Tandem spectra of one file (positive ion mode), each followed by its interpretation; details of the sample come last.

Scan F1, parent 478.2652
HIGH, >33%: m/z 85.0288 [C4H5O2+] / 105.0185 [C3H5O4+] / 127.0389 [C6H7O3+] / 145.0494 [C6H9O4+] / 177.1636 [C13H21+] / 231.0497 [C9H11O7+]
MID, 8-33%: m/z 97.0287 [C5H5O2+] / 99.0443 [C5H7O2+] / 109.0284 [C6H5O2+] / 121.1012 [C9H13+] / 195.1741 [C13H23O+] / 249.0602 [C9H13O8+]
LOW, <8%: m/z 69.0341 [C4H5O+] / 81.0344 [C5H5O+] / 87.0081 [C3H3O3+] / 95.0858 [C7H11+] / 159.0280 [C6H7O5+] / 213.0399 [C9H9O6+]
Interpretation: Likely formula C22H36O10 ([M+NH4]+, ion C22H40NO10+). Retention time: 5.3 min.

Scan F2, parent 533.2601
HIGH, >33%: m/z 85.0288 [C4H5O2+] / 145.0494 [C6H9O4+] / 191.1427 [C13H19O+]
MID, 8-33%: m/z 97.0286 [C5H5O2+] / 127.0389 [C6H7O3+] / 135.0804 [C9H11O+] / 165.1273 [C11H17O+] / 193.1586 [C13H21O+] / 209.1532 [C13H21O2+] / 533.2576 [C25H41O12+ precursor]
LOW, <8%: m/z 69.0341 [C4H5O+] / 91.0391 [C3H7O3+] / 99.0443 / 109.0284 [C6H5O2+] / 171.0650 / 175.1473 / 191.1064 [C12H15O2+] / 371.2073 [C19H31O7+ (loss of C6H10O5)]
Interpretation: Ion formula C25H41O12+; adduct and structure open. Retention time: 5.3 min.

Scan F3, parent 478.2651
HIGH, >33%: m/z 127.0390 [C6H7O3+] / 145.0495 [C6H9O4+] / 177.1636 [C13H21+] / 231.0494 [C9H11O7+]
MID, 8-33%: m/z 85.0289 [C4H5O2+] / 97.0287 [C5H5O2+] / 105.0186 [C3H5O4+] / 195.1742 [C13H23O+] / 249.0599 [C9H13O8+]
LOW, <8%: m/z 69.0343 [C4H5O+] / 81.0706 / 87.0079 / 95.0860 [C7H11+] / 99.0446 [C5H7O2+] / 107.0859 / 109.0291 [C6H5O2+] / 121.1015 [C9H13+] / 213.0400 [C9H9O6+]
Interpretation: Likely formula C22H36O10 ([M+NH4]+, ion C22H40NO10+). Retention time: 5.3 min.

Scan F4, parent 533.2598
HIGH, >33%: m/z 85.0289 [C4H5O2+] / 145.0494 [C6H9O4+] / 191.1428 [C13H19O+]
MID, 8-33%: m/z 97.0288 [C5H5O2+] / 127.0389 [C6H7O3+] / 135.0804 [C9H11O+] / 165.1272 [C11H17O+] / 193.1587 [C13H21O+] / 209.1537 [C13H21O2+] / 371.2062 [C19H31O7+ (loss of C6H10O5)] / 533.2599 [C25H41O12+ precursor]
LOW, <8%: m/z 69.0341 [C4H5O+] / 99.0445 / 109.0286 [C6H5O2+] / 163.0597 [C6H11O5+] / 171.0655 / 189.0756 / 191.1066
Interpretation: Ion formula C25H41O12+; adduct and structure open. Retention time: 5.3 min.

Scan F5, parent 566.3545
HIGH, >33%: m/z 181.1223 [C11H17O2+] / 193.1220 [C12H17O2+] / 229.1431 [C12H21O4+] / 333.2420 / 351.2523
MID, 8-33%: m/z 109.1013 [C8H13+] / 121.1013 [C9H13+] / 151.1118 [C10H15O+] / 171.1377 [C10H19O2+] / 175.1126 [C12H15O+] / 179.1070 [C11H15O2+] / 195.1381 [C12H19O2+] / 199.1324 [C11H19O3+] / 211.1327 [C12H19O3+] / 215.1272 [C11H19O4+] / 315.2321 / 369.2628 [C21H37O5+ (loss of C6H15NO6)] / 387.2732 [C21H39O6+ (loss of C6H13NO5)]
Interpretation: Likely formula C27H48O11 ([M+NH4]+, ion C27H52NO11+). Retention time: 5.4 min.

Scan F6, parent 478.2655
HIGH, >33%: m/z 97.0288 [C5H5O2+] / 127.0388 [C6H7O3+] / 145.0494 [C6H9O4+] / 177.1638 [C13H21+] / 195.1739 [C13H23O+]
MID, 8-33%: m/z 85.0289 [C4H5O2+] / 99.0443 [C5H7O2+] / 105.0186 [C3H5O4+] / 121.1014 [C9H13+] / 231.0497 [C9H11O7+] / 249.0589 / 284.0613 [C8H14NO10+ (loss of C14H26)] / 338.2757 / 457.1165
LOW, <8%: m/z 63.9264 / 69.0341 [C4H5O+] / 95.0852 [C7H11+] / 394.0665
Interpretation: Likely formula C22H36O10 ([M+NH4]+, ion C22H40NO10+). Retention time: 5.4 min.

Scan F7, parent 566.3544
HIGH, >33%: m/z 193.1221 [C12H17O2+] / 229.1431 [C12H21O4+] / 351.2523
MID, 8-33%: m/z 151.1116 [C10H15O+] / 169.1220 [C10H17O2+] / 175.1114 [C12H15O+] / 179.1063 [C11H15O2+] / 181.1222 [C11H17O2+] / 211.1326 [C12H19O3+] / 215.1277 [C11H19O4+] / 315.2320 / 333.2418 / 387.2729 [C21H39O6+ (loss of C6H13NO5)]
LOW, <8%: m/z 109.1015 [C8H13+] / 121.1012 [C9H13+] / 123.1169 [C9H15+] / 133.1008 [C10H13+] / 197.1175 [C11H17O3+]
Interpretation: Likely formula C27H48O11 ([M+NH4]+, ion C27H52NO11+). Retention time: 5.4 min.

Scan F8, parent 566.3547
HIGH, >33%: m/z 193.1221 [C12H17O2+] / 229.1430 [C12H21O4+] / 351.2520
MID, 8-33%: m/z 109.1019 [C8H13+] / 151.1115 [C10H15O+] / 169.1226 [C10H17O2+] / 175.1116 [C12H15O+] / 179.1070 [C11H15O2+] / 181.1220 [C11H17O2+] / 211.1324 [C12H19O3+] / 215.1277 [C11H19O4+] / 315.2313 / 333.2419 / 387.2752 [C21H39O6+ (loss of C6H13NO5)]
LOW, <8%: m/z 133.1017 [C10H13+] / 197.1176 [C11H17O3+] / 253.1794 [C15H25O3+] / 369.2634 [C21H37O5+ (loss of C6H15NO6)]
Interpretation: Likely formula C27H48O11 ([M+NH4]+, ion C27H52NO11+). Retention time: 5.4 min.

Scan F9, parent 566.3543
HIGH, >33%: m/z 179.1788 [C13H23+] / 181.1222 [C11H17O2+] / 193.1220 [C12H17O2+] / 229.1429 [C12H21O4+] / 333.2418 / 351.2525
MID, 8-33%: m/z 85.0288 [C4H5O2+] / 105.0185 [C3H5O4+] / 109.1015 [C8H13+] / 123.1169 [C9H15+] / 127.0390 [C6H7O3+] / 151.1119 [C10H15O+] / 171.1377 [C10H19O2+] / 211.1323 [C12H19O3+] / 215.1276 [C11H19O4+] / 315.2312 / 338.3255 / 387.2735 [C21H39O6+ (loss of C6H13NO5)]
Interpretation: Likely formula C27H48O11 ([M+NH4]+, ion C27H52NO11+). Retention time: 5.5 min.

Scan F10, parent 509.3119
HIGH, >33%: m/z 445.2945 [C27H41O5+ (loss of CH2O2 + H2O)] / 473.2880 [C28H41O6+ (loss of 2 H2O)] / 491.2998 [C28H43O7+ (loss of H2O)] / 509.3112 [C28H45O8+ precursor]
MID, 8-33%: m/z 167.0708 [C9H11O3+] / 195.0655 [C10H11O4+] / 223.0969 [C12H15O4+] / 305.1741 [C18H25O4+] / 307.1899 [C18H27O4+] / 317.1734 [C19H25O4+ (loss of C9H20O4)] / 335.1847 [C19H27O5+ (loss of C9H18O3)] / 337.2736 [C21H37O3+ (loss of C7H8O5)] / 338.3084 / 338.3498 / 427.2862 [C27H39O4+ (loss of CH6O4)] / 455.2791 [C28H39O5+ (loss of 3 H2O)]
LOW, <8%: m/z 237.1110 / 319.1915 [C19H27O4+ (loss of C9H18O4)]
Interpretation: Precursor ion composition C28H45O8+; no structure assigned. Retention time: 5.6 min.

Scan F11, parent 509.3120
HIGH, >33%: m/z 445.2946 [C27H41O5+ (loss of CH2O2 + H2O)] / 473.2894 [C28H41O6+ (loss of 2 H2O)] / 491.2991 [C28H43O7+ (loss of H2O)] / 509.3104 [C28H45O8+ precursor]
MID, 8-33%: m/z 195.0653 [C10H11O4+] / 223.0961 [C12H15O4+] / 237.1124 [C13H17O4+] / 305.1738 [C18H25O4+] / 317.1736 [C19H25O4+ (loss of C9H20O4)] / 455.2781 [C28H39O5+ (loss of 3 H2O)]
LOW, <8%: m/z 81.0706 [C6H9+] / 167.0702 [C9H11O3+] / 249.1126 [C14H17O4+] / 307.1901 [C18H27O4+] / 315.1587 / 335.1845 [C19H27O5+ (loss of C9H18O3)] / 429.2997 [C27H41O4+ (loss of CH4O4)] / 437.2689 [C28H37O4+ (loss of H8O4)]
Interpretation: Formula only (level 4): ion C28H45O8+; adduct uncertain. Retention time: 5.6 min.

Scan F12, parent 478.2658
HIGH, >33%: m/z 177.1635 [C13H21+] / 195.1741 [C13H23O+]
MID, 8-33%: m/z 85.0288 [C4H5O2+] / 105.0185 [C3H5O4+] / 127.0390 [C6H7O3+]
LOW, <8%: m/z 95.0858 [C7H11+] / 97.0286 / 107.0859 / 109.0285 [C6H5O2+] / 121.1014 [C9H13+] / 145.0493 [C6H9O4+] / 159.0284 / 231.0493 [C9H11O7+] / 249.0606
Interpretation: Likely formula C22H36O10 ([M+NH4]+, ion C22H40NO10+). Retention time: 5.6 min.

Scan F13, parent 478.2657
HIGH, >33%: m/z 177.1636 [C13H21+] / 195.1742 [C13H23O+]
MID, 8-33%: m/z 85.0289 [C4H5O2+] / 105.0185 [C3H5O4+] / 127.0390 [C6H7O3+] / 145.0493 [C6H9O4+] / 231.0495 [C9H11O7+]
LOW, <8%: m/z 95.0859 / 97.0287 [C5H5O2+] / 109.0285 [C6H5O2+] / 121.1012 [C9H13+] / 159.0282
Interpretation: Likely formula C22H36O10 ([M+NH4]+, ion C22H40NO10+). Retention time: 5.6 min.

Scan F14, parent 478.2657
HIGH, >33%: m/z 177.1636 [C13H21+] / 195.1742 [C13H23O+]
MID, 8-33%: m/z 85.0288 [C4H5O2+] / 105.0185 [C3H5O4+] / 127.0390 [C6H7O3+] / 145.0494 [C6H9O4+]
LOW, <8%: m/z 87.0081 / 95.0860 [C7H11+] / 97.0285 [C5H5O2+] / 109.0287 [C6H5O2+] / 121.1013 [C9H13+] / 231.0492 [C9H11O7+] / 249.0596 [C9H13O8+]
Interpretation: Likely formula C22H36O10 ([M+NH4]+, ion C22H40NO10+). Retention time: 5.6 min.

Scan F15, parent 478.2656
HIGH, >33%: m/z 177.1635 [C13H21+]
MID, 8-33%: m/z 85.0289 [C4H5O2+] / 105.0185 [C3H5O4+] / 127.0388 [C6H7O3+] / 195.1740 [C13H23O+] / 231.0506 [C9H11O7+] / 306.2774
LOW, <8%: m/z 95.0865 [C7H11+] / 145.0490 [C6H9O4+] / 161.1441
Interpretation: Likely formula C22H36O10 ([M+NH4]+, ion C22H40NO10+). Retention time: 5.6 min.

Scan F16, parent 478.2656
HIGH, >33%: m/z 85.0289 [C4H5O2+] / 105.0185 [C3H5O4+] / 127.0389 [C6H7O3+] / 195.1742 [C13H23O+]
MID, 8-33%: m/z 71.0497 [C4H7O+] / 109.0286 [C6H5O2+] / 145.0493 [C6H9O4+] / 213.1846 [C13H25O2+] / 231.0498 [C9H11O7+]
LOW, <8%: m/z 69.0342 [C4H5O+] / 87.0084 [C3H3O3+] / 97.0289 [C5H5O2+] / 109.1015 [C8H13+] / 113.0967 [C7H13O+] / 123.1168 [C9H15+] / 159.0291 [C6H7O5+] / 189.0381 / 338.3934
Interpretation: Likely formula C22H36O10 ([M+NH4]+, ion C22H40NO10+). Class: Prenol lipids. Retention time: 5.8 min.

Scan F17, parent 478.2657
HIGH, >33%: m/z 85.0287 [C4H5O2+] / 105.0185 [C3H5O4+] / 195.1742 [C13H23O+]
MID, 8-33%: m/z 71.0497 [C4H7O+] / 99.0443 [C5H7O2+] / 127.0387 [C6H7O3+] / 145.0495 [C6H9O4+] / 213.1849 [C13H25O2+] / 231.0493 [C9H11O7+] / 338.3665 / 338.4034
LOW, <8%: m/z 50.9489 / 62.8980 / 97.0288 [C5H5O2+] / 109.0287 [C6H5O2+]
Interpretation: Likely formula C22H36O10 ([M+NH4]+, ion C22H40NO10+). Class: Prenol lipids. Retention time: 5.8 min.

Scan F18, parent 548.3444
HIGH, >33%: m/z 253.1795 [C15H25O3+] / 333.2420 / 351.2524 [C21H35O4+ (loss of C6H15NO6)] / 369.2629 [C21H37O5+ (loss of C6H13NO5)]
MID, 8-33%: m/z 99.0807 [C6H11O+] / 109.1013 [C8H13+] / 127.1116 [C8H15O+] / 139.1115 [C9H15O+] / 151.1110 [C10H15O+] / 169.1217 [C10H17O2+] / 229.1429 [C12H21O4+] / 235.1691 [C15H23O2+] / 315.2312
LOW, <8%: m/z 116.1071 / 121.1014 [C9H13+] / 123.1166 [C9H15+] / 125.0962 [C8H13O+] / 181.1217 [C11H17O2+]
Interpretation: Likely formula C27H46O10 ([M+NH4]+, ion C27H50NO10+). Retention time: 5.9 min.

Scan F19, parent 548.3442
HIGH, >33%: m/z 333.2422 / 351.2524 [C21H35O4+ (loss of C6H15NO6)] / 369.2629 [C21H37O5+ (loss of C6H13NO5)]
MID, 8-33%: m/z 99.0812 [C6H11O+] / 109.1014 [C8H13+] / 127.1121 [C8H15O+] / 151.1123 [C10H15O+] / 169.1215 [C10H17O2+] / 181.1230 [C11H17O2+] / 235.1696 [C15H23O2+] / 253.1797 [C15H25O3+] / 315.2334 / 338.3803
LOW, <8%: m/z 81.0707 [C6H9+] / 123.1168 [C9H15+] / 125.0965 [C8H13O+] / 229.1426 [C12H21O4+] / 250.1324
Interpretation: Likely formula C27H46O10 ([M+NH4]+, ion C27H50NO10+). Retention time: 5.9 min.

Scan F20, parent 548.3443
HIGH, >33%: m/z 253.1786 / 333.2418 / 351.2522 [C21H35O4+ (loss of C6H15NO6)] / 369.2628 [C21H37O5+ (loss of C6H13NO5)]
MID, 8-33%: m/z 99.0805 [C6H11O+] / 109.1012 [C8H13+] / 127.1118 [C8H15O+] / 139.1112 [C9H15O+] / 151.1115 [C10H15O+] / 169.1217 [C10H17O2+] / 181.1219 [C11H17O2+] / 235.1688 [C15H23O2+] / 315.2304
LOW, <8%: m/z 121.1012 [C9H13+] / 123.1166 [C9H15+] / 167.1065 [C10H15O2+] / 179.1059 [C11H15O2+] / 338.3893
Interpretation: Likely formula C27H46O10 ([M+NH4]+, ion C27H50NO10+). Retention time: 5.9 min.

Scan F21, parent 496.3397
HIGH, >33%: m/z 104.1072 [C5H14NO+] / 184.0731 [C5H15NO4P+] / 496.3405 [C24H51NO7P+ precursor]
MID, 8-33%: m/z 86.0968 [C5H12N+] / 478.3250
LOW, <8%: m/z 142.0337 / 202.9379 / 260.8493
Interpretation: lysophosphatidylcholine; LPC 16:0; C24H50NO7P; [M+H]+. Retention time: 6.8 min.

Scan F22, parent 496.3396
HIGH, >33%: m/z 104.1073 [C5H14NO+] / 184.0731 [C5H15NO4P+]
MID, 8-33%: m/z 496.3386 [C24H51NO7P+ precursor]
LOW, <8%: m/z 86.0968 [C5H12N+] / 338.3963 / 478.3273 [C24H49NO6P+ (loss of H2O)]
Interpretation: LPC 16:0, C24H50NO7P, [M+H]+; lysophosphatidylcholine by its class-specific fragments. Retention time: 6.8 min.

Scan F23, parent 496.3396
HIGH, >33%: m/z 104.1072 [C5H14NO+] / 184.0730 [C5H15NO4P+]
MID, 8-33%: m/z 478.3260 / 496.3382 [C24H51NO7P+ precursor]
LOW, <8%: m/z 86.0969 [C5H12N+] / 197.1262 / 323.9604 / 338.3912
Interpretation: LPC 16:0, C24H50NO7P, [M+H]+; lysophosphatidylcholine by its class-specific fragments. Retention time: 6.8 min.

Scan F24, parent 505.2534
HIGH, >33%: m/z 195.0027 [C3H9NaO6P+]
MID, 8-33%: m/z 311.2574 / 505.2516 [C22H43NaO9P+ precursor]
LOW, <8%: m/z 176.9934 [C3H7NaO5P+]
Interpretation: Likely formula C22H43O9P ([M+Na]+, ion C22H43NaO9P+). Class: Glycerophospholipids. Retention time: 6.9 min.

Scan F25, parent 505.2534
HIGH, >33%: m/z 195.0027 [C3H9NaO6P+]
MID, 8-33%: m/z 311.2585 [C19H35O3+ (loss of C3H8NaO6P)] / 505.2560 [C22H43NaO9P+ precursor]
LOW, <8%: m/z 176.9924 [C3H7NaO5P+] / 338.3719 / 413.2067
Interpretation: Likely formula C22H43O9P ([M+Na]+, ion C22H43NaO9P+). Class: Glycerophospholipids. Retention time: 6.9 min.

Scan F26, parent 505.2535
HIGH, >33%: m/z 195.0027 [C3H9NaO6P+]
MID, 8-33%: m/z 311.2570 / 505.2529 [C22H43NaO9P+ precursor]
LOW, <8%: m/z 176.9921 [C3H7NaO5P+] / 338.3375 / 338.3740 / 355.3073
Interpretation: Likely formula C22H43O9P ([M+Na]+, ion C22H43NaO9P+). Class: Glycerophospholipids. Retention time: 7.0 min.

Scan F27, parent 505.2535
HIGH, >33%: m/z 195.0027 [C3H9NaO6P+]
MID, 8-33%: m/z 311.2576 / 505.2541 [C22H43NaO9P+ precursor]
LOW, <8%: m/z 176.9922 [C3H7NaO5P+] / 277.3396 / 338.3363
Interpretation: Likely formula C22H43O9P ([M+Na]+, ion C22H43NaO9P+). Class: Glycerophospholipids. Retention time: 7.0 min.

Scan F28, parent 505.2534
HIGH, >33%: m/z 195.0027 [C3H9NaO6P+]
MID, 8-33%: m/z 311.2578 [C19H35O3+ (loss of C3H8NaO6P)] / 505.2505 [C22H43NaO9P+ precursor]
LOW, <8%: m/z 176.9926 [C3H7NaO5P+] / 338.3382
Interpretation: Likely formula C22H43O9P ([M+Na]+, ion C22H43NaO9P+). Class: Glycerophospholipids. Retention time: 7.0 min.

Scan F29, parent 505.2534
HIGH, >33%: m/z 195.0026 [C3H9NaO6P+]
MID, 8-33%: m/z 311.2579 [C19H35O3+ (loss of C3H8NaO6P)] / 505.2539 [C22H43NaO9P+ precursor]
LOW, <8%: m/z 83.0860 [C6H11+] / 97.1018 / 176.9917 [C3H7NaO5P+] / 338.3374
Interpretation: Likely formula C22H43O9P ([M+Na]+, ion C22H43NaO9P+). Class: Glycerophospholipids. Retention time: 7.0 min.

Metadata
Organism or sample type: Haworthiopsis reinwardtii
Acquired on: Orbitrap Fusion
Setting: botanical garden, adult live plants
Material: leaf
Study: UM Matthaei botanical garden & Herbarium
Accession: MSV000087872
